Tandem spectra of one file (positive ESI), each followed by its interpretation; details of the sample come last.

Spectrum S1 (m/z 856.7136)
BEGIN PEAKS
116.9711 ... 1
184.0737 ... 17 C5H15NO4P+
195.0346 ... 3
661.6174 ... 1
761.5049 ... 2
773.5392 ... 3
791.5320 ... 1
791.5529 ... 1
791.5759 ... 1
821.5950 ... 1
853.9431 ... 1
856.7126 ... 100 precursor
END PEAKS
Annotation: ether phosphatidylcholine; PC O-42:2; C50H98NO7P; [M+H]+. Sum composition; the individual chains are not resolved. tR 8.7 min.

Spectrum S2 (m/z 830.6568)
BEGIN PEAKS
184.0742 ... 100 C5H15NO4P+
195.0361 ... 29
471.0621 ... 3
711.4340 ... 5
723.3330 ... 16
771.4756 ... 21
END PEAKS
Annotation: Fragments are those of a phosphatidylcholine. Mass fits PC 39:1, C47H92NO8P, as [M+H]+. Sum composition; the individual chains are not resolved. tR 8.8 min.

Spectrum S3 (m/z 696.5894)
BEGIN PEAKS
147.1158 ... 5
161.1308 ... 3
179.1815 ... 3
243.2156 ... 5
247.2426 ... 5 C18H31+
275.2025 ... 3
293.2141 ... 17 C21H27N+•
311.2231 ... 20 C18H31O4+
369.3537 ... 100 C27H45+
579.5297 ... 5
581.5370 ... 38
678.6674 ... 7
679.5692 ... 4 C45H75O4+ (loss of NH3)
686.6304 ... 8
696.5909 ... 74 precursor
END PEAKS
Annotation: Ion formula C45H78NO4+; adduct and structure open. Class: Steroids and steroid derivatives. Confidence 0.99. tR 9.0 min.

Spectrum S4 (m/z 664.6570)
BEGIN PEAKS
252.2701 ... 3
264.2682 ... 37 C18H34N+
278.2849 ... 13 C19H36N+
282.2783 ... 4
292.3008 ... 7 C20H38N+
616.6566 ... 4
628.6388 ... 9 C43H82NO+ (loss of 2 H2O)
646.6487 ... 100 C43H84NO2+ (loss of H2O)
664.6562 ... 24 precursor
END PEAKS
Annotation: ceramide; Cer 43:1;O2; C43H85NO3; [M+H]+. Only the total of carbons and double bonds is known. tR 9.1 min.

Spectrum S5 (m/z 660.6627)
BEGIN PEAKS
252.2672 ... 2
264.2676 ... 21 C18H34N+
278.2856 ... 1
280.2999 ... 1
282.2789 ... 3 C18H36NO+
292.2987 ... 14 C20H38N+
310.3140 ... 2
396.4188 ... 1 C26H54NO+
630.6633 ... 2
642.6592 ... 6
658.5654 ... 1
660.6635 ... 100 precursor
END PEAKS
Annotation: Ion formula C44H86NO2+; adduct and structure open. Class: Sphingolipids. Confidence 1.00. tR 9.3 min.

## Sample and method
Organism: Homo sapiens
Sample metadata: method: QTOF positive mode; material: plasma
Study: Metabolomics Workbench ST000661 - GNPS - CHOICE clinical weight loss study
